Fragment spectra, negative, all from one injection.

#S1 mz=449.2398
strong (>30%): 59.0138 [C2H3O2-] 71.0139 [C3H3O2-] 89.0245 [C3H5O3-] 101.0246 [C4H5O3-]
medium (5-30%): 73.0296 [C3H5O2-] 85.0296 [C4H5O2-] 113.0247 [C5H5O3-] 119.0351 [C4H7O4-] 161.0459 [C6H9O5-] 221.0669 [C8H13O7-]
Result: Likely formula C21H38O10 ([M-H]-, ion C21H37O10-). Likely class: Prenol lipids. Energy setting: 27.5.

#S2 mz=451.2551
strong (>30%): 59.0138 [C2H3O2-] 71.0139 [C3H3O2-] 89.0246 [C3H5O3-] 101.0245 [C4H5O3-] 135.0301 289.2023 [C15H29O5-] 451.2559 [C21H39O10- (precursor)]
medium (5-30%): 73.0295 [C3H5O2-] 85.0296 [C4H5O2-] 113.0246 [C5H5O3-]
Result: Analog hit: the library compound | CCCCCCCCCCCCOC1OC(CO)C(OC2OC(CO)C(O)C(O)C2O)C(O)C1O | [M-H]- | delta -58.0419 | -C3H6O. 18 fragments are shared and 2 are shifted. Ion C21H39O10-, neutral C21H40O10. The scaffold is a hypothesis. Energy setting: 27.5.

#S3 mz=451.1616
strong (>30%): 59.0139 [C2H3O2-] 71.0139 [C3H3O2-] 73.0295 [C3H5O2-] 101.0246 [C4H5O3-] 159.0818 [C11H11O-] 229.0871 [C14H13O3-]
medium (5-30%): 83.0140 [C4H3O2-] 89.0245 [C3H5O3-] 113.0247 [C5H5O3-] 161.0458 [C6H9O5-]
Result: Likely formula C22H28O10 ([M-H]-, ion C22H27O10-). Energy setting: 27.5.

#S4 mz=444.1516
strong (>30%): 59.0138 [C2H3O2-] 71.0139 [C3H3O2-] 401.1456 [C18H25O10- (loss of HNCO)]
medium (5-30%): 85.0296 [C4H5O2-] 89.0246 [C3H5O3-] 101.0245 [C4H5O3-] 113.0248 [C5H5O3-] 161.0461 [C6H9O5-] 269.1032 [C13H17O6-] 402.1493
Result: Likely formula C19H27NO11 ([M-H]-, ion C19H26NO11-). Energy setting: 27.5.

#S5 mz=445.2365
strong (>30%): 277.2175 [C18H29O2-]
medium (5-30%): 78.9591 [O3P-] 110.9854 [CH4O4P-] 278.2208
weak (<5%): 167.0118 185.0224 [C4H10O6P-] 445.2388 [C22H38O7P- (precursor)]
Result: Likely formula C22H39O7P ([M-H]-, ion C22H38O7P-). Likely class: Glycerophospholipids. Energy setting: 27.5.
Chance of each structure for C22H39O7P [M-H]-: CCC=CCC=CCC=CCCCCCCCC(=O)OCC(O)COP(=O)(O)OC (in silico) 13%; CCC=CCC=CCC=CCCCCCCCC(=O)OC(CO)COP(=O)(O)OC (in silico) 4%; none of these 83%

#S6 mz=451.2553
strong (>30%): 59.0139 [C2H3O2-] 71.0139 [C3H3O2-] 89.0245 [C3H5O3-] 101.0246 [C4H5O3-] 119.0351 [C4H7O4-] 289.2023 [C15H29O5-] 451.2555 [C21H39O10- (precursor)]
medium (5-30%): 85.0296 [C4H5O2-] 113.0245 [C5H5O3-] 179.0565 [C6H11O6-]
Result: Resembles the [M-H]- spectrum of a known compound (CCCCCCCCCCCCOC1OC(CO)C(OC2OC(CO)C(O)C(O)C2O)C(O)C1O, m/z 509.2967); the precursor differs by -C3H6O. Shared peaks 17, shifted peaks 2. Ion C21H39O10-, neutral C21H40O10. Energy setting: 27.5.

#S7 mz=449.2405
strong (>30%): 59.0139 [C2H3O2-] 61.9884 71.0139 [C3H3O2-] 89.0246 [C3H5O3-] 151.0038 287.0565
medium (5-30%): 101.0246 [C4H5O3-] 113.0247 [C5H5O3-] 119.0352 [C4H7O4-] 135.0455 [C8H7O2-]
Result: Ion formula C21H37O10-; adduct and structure open. Energy setting: 27.5.

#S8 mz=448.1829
strong (>30%): 61.9884
medium (5-30%): 59.0138 [C2H3O2-]
weak (<5%): 71.0138 89.0245 [C3H5O3-] 101.0245 113.0245 119.0352 179.0554 332.0266 388.2063
Result: Level 4: C19H30NO11-. Energy setting: 27.5.

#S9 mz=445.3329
strong (>30%): 445.3334 [C28H45O4- (precursor)]
medium (5-30%): 401.3432 [C27H45O2- (loss of CO2)] 427.3231 [C28H43O3- (loss of H2O)]
weak (<5%): 57.0346 [C3H5O-] 59.0137 [C2H3O2-] 69.0563 255.0301 385.3119 [C26H41O2- (loss of C2H4O2)] 402.3449 428.3259
Result: Ion formula C28H45O4-; adduct and structure open. Energy setting: 27.5.

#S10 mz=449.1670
strong (>30%): 59.0139 [C2H3O2-]
medium (5-30%): 179.0351 [C9H7O4-] 194.0584 [C10H10O4-•] 209.0819 [C11H13O4-] 227.0927 [C11H15O5-]
weak (<5%): 60.0171 137.0249 363.0793
Result: Ion formula C19H29O12-; adduct and structure open. Energy setting: 27.5.

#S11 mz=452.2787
strong (>30%): 255.2332 [C16H31O2-]
medium (5-30%): 78.9591 [O3P-] 140.0120 [C2H7NO4P-] 196.0382 [C5H11NO5P-] 256.2367 452.2785 [C21H43NO7P- (precursor)]
weak (<5%): 152.9961 214.0485
Result: Level 3: LPE 16:0 | C21H44NO7P | [M-H]-. Energy setting: 27.5.

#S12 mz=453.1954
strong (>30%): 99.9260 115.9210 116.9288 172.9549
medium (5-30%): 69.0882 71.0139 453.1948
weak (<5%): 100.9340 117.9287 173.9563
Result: Unknown. Energy setting: 27.5.

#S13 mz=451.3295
strong (>30%): 451.3294 [C24H43N4O4- (precursor)]
medium (5-30%): 81.0347 [C5H5O-] 83.0503 [C5H7O-] 225.1610 [C12H21N2O2-] 433.3189 [C24H41N4O3- (loss of H2O)]
weak (<5%): 125.0722 [C6H9N2O-] 207.1505 [C12H19N2O-] 224.1769 [C12H22N3O-] 324.2660 [C18H34N3O2-] 333.2294 [C18H29N4O2-]
Result: Ion formula C24H43N4O4-; adduct and structure open. Likely class: Lactams. Energy setting: 27.5.

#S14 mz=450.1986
strong (>30%): 61.9884
medium (5-30%): 59.0139 [C2H3O2-] 71.0141 [C3H3O2-] 89.0247 [C3H5O3-] 101.0246 [C4H5O3-] 149.0455 [C5H9O5-]
weak (<5%): 61.0181 85.0295 113.0246 131.0352
Result: The ion is best explained as C19H32NO11-. Energy setting: 27.5.

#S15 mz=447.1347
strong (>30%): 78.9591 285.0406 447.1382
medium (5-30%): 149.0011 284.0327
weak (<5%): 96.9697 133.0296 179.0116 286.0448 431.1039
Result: Unassigned. Energy setting: 27.5.

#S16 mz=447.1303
strong (>30%): 243.0664 [C14H11O4-]
medium (5-30%): 91.0191 108.0219 [C6H4O2-•] 123.0091 135.0090 152.0118 [C7H4O4-•] 244.0698 284.0328 [C15H8O6-•] 285.0408 [C15H9O6-]
weak (<5%): 109.0299 [C6H5O2-]
Result: Likely formula C22H24O10 ([M-H]-, ion C22H23O10-). Energy setting: 27.5.

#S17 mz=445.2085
strong (>30%): 59.0139 [C2H3O2-] 179.1079 [C11H15O2-] 205.1235 [C13H17O2-]
medium (5-30%): 57.0346 [C3H5O-] 71.0139 [C3H3O2-] 89.0245 [C3H5O3-] 101.0244 [C4H5O3-] 113.0248 [C5H5O3-] 161.0458 [C6H9O5-] 223.1336 [C13H19O3-]
Result: Level 3: related to the [M+HCOO]- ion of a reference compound, CC1=CC(=O)CC(C)(C)C1C=CC(CO)OC1OC(CO)C(O)C(O)C1O, with +CH2 (+14.0157 Da). (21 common, 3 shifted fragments) That gives C20H32O8 ([M+HCOO]-). The formula is firmer than the structure. Energy setting: 27.5.

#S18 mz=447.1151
strong (>30%): 59.0139 [C2H3O2-] 99.0089 [C4H3O3-] 123.0454 [C7H7O2-] 167.0352 [C8H7O4-]
medium (5-30%): 71.0139 [C3H3O2-] 73.0295 [C3H5O2-] 89.0245 [C3H5O3-] 91.0191 101.0245 [C4H5O3-] 152.0117 [C7H4O4-•]
Result: Likely formula C18H24O13 ([M-H]-, ion C18H23O13-). Energy setting: 27.5.

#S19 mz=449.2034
strong (>30%): 59.0138 [C2H3O2-] 227.1291 [C12H19O4-] 287.1504 [C14H23O6-]
medium (5-30%): 69.0044 71.0139 [C3H3O2-] 207.1395 [C13H19O2-] 209.1187 [C12H17O3-] 225.1498 [C13H21O3-] 269.1400 [C14H21O5-] 288.1536
Result: Ion formula C20H33O11-; adduct and structure open. Energy setting: 27.5.

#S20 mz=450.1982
strong (>30%): 59.0139 [C2H3O2-] 61.9884
medium (5-30%): 60.0172 61.0181 71.0139 [C3H3O2-] 89.0246 [C3H5O3-] 101.0245 [C4H5O3-] 113.0245 [C5H5O3-]
weak (<5%): 85.0297 [C4H5O2-] 119.0353 [C4H7O4-]
Result: The ion is best explained as C19H32NO11-. Energy setting: 27.5.

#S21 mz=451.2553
strong (>30%): 59.0138 [C2H3O2-] 71.0139 [C3H3O2-] 89.0245 [C3H5O3-] 101.0245 [C4H5O3-] 135.0301 [C4H7O5-] 451.2553 [C21H39O10- (precursor)]
medium (5-30%): 73.0295 [C3H5O2-] 85.0296 [C4H5O2-] 113.0246 [C5H5O3-] 289.2023 [C15H29O5-]
Result: Likely formula C21H40O10 ([M-H]-, ion C21H39O10-). Energy setting: 27.5.

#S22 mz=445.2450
strong (>30%): 59.0139 [C2H3O2-] 255.0303 445.2447 [C22H37O9- (precursor)]
medium (5-30%): 71.0139 [C3H3O2-] 73.0295 [C3H5O2-] 89.0247 [C3H5O3-] 101.0245 [C4H5O3-] 223.1703 [C14H23O2-] 283.0255 403.2357 [C20H35O8- (loss of C2H2O)]
Result: Likely formula C22H38O9 ([M-H]-, ion C22H37O9-). Energy setting: 27.5.

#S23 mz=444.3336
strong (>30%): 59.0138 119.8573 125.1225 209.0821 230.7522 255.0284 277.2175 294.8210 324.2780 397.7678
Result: No confident match or formula. Energy setting: 27.5.

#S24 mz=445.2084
strong (>30%): 59.0139 [C2H3O2-] 89.0246 [C3H5O3-]
medium (5-30%): 71.0138 [C3H3O2-] 101.0244 [C4H5O3-] 113.0247 [C5H5O3-] 119.0352 [C4H7O4-] 179.0558 [C6H11O6-]
weak (<5%): 83.0503 161.0458 209.0819
Result: Likely formula C21H34O10 ([M-H]-, ion C21H33O10-). Likely class: Prenol lipids. Energy setting: 27.5.
Chance of each structure: CC(C=CC1(O)C(C)(C)CC(OC2OC(CO)C(O)C(O)C2O)CC1(C)O)=CC(=O)O as [M-H]- 5%; CC(=O)C=CC=C1C(C)(C)CC(OC2OC(CO)C(O)C(O)C2O)CC1(C)O as [M+HCOO]- 4%; CC(=CCC(COC1OC(CO)C(O)C(O)C1O)C(C)C(=O)O)CC1CC(C)C(=O)O1 as [M-H]- 3%; none of these 88%

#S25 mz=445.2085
strong (>30%): 59.0139 [C2H3O2-] 71.0139 [C3H3O2-] 101.0246 [C4H5O3-] 161.0458 [C6H9O5-] 179.1078 [C11H15O2-] 205.1234 [C13H17O2-]
medium (5-30%): 85.0296 [C4H5O2-] 89.0244 [C3H5O3-] 113.0249 [C5H5O3-] 121.0662 [C8H9O-]
Result: Ion formula C21H33O10-; adduct and structure open. Energy setting: 27.5.

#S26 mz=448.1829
strong (>30%): 61.9884
medium (5-30%): 59.0139 [C2H3O2-] 71.0139 [C3H3O2-] 89.0246 [C3H5O3-]
weak (<5%): 73.0297 101.0245 [C4H5O3-] 113.0249 119.0356 161.0460 286.0445
Result: Level 4: C19H30NO11-. Energy setting: 27.5.

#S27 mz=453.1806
strong (>30%): 102.9861 [C3H3O2S-] 283.0496 [C9H15O8S-]
medium (5-30%): 58.9961 [C2H3S-] 59.0139 [C2H3O2-] 71.0139 [C3H3O2-] 87.0089 [C3H3O3-] 101.0245 [C4H5O3-] 139.1129 [C9H15O-] 161.0460 [C6H9O5-] 249.0619 [C9H13O8-]
Result: Level 4: C19H33O10S-. Energy setting: 27.5.

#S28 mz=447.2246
strong (>30%): 59.0139 [C2H3O2-] 284.0329 285.0406
medium (5-30%): 61.9884 71.0139 [C3H3O2-] 89.0246 [C3H5O3-]
weak (<5%): 101.0245 [C4H5O3-] 113.0246 119.0352 [C4H7O4-] 179.0566 [C6H11O6-]
Result: Ion formula C21H35O10-; adduct and structure open. Energy setting: 27.5.

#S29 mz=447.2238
strong (>30%): 59.0138 [C2H3O2-]
medium (5-30%): 71.0139 [C3H3O2-] 73.0295 [C3H5O2-] 105.0195 [C3H5O4-] 167.0351 [C8H7O4-]
weak (<5%): 89.0245 101.0247 [C4H5O3-] 113.0247 123.0457 285.0421
Result: Ion formula C21H35O10-; adduct and structure open. Likely class: Prenol lipids. Energy setting: 27.5.

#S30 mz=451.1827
strong (>30%): 59.0139 [C2H3O2-] 71.0139 [C3H3O2-] 89.0246 [C3H5O3-] 101.0246 [C4H5O3-] 113.0247 [C5H5O3-]
medium (5-30%): 73.0296 [C3H5O2-] 85.0296 [C4H5O2-] 119.0352 [C4H7O4-] 161.0459 [C6H9O5-] 409.1719 [C17H29O11- (loss of C2H2O)]
Result: Ion formula C19H31O12-; adduct and structure open. Energy setting: 27.5.

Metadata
Species named by the depositors: Platycodon grandiflorus
Instrument: Q Exactive
Dataset: Reference metabolome of Platycodon grandiflorus, several tissues, redundant spectra removed
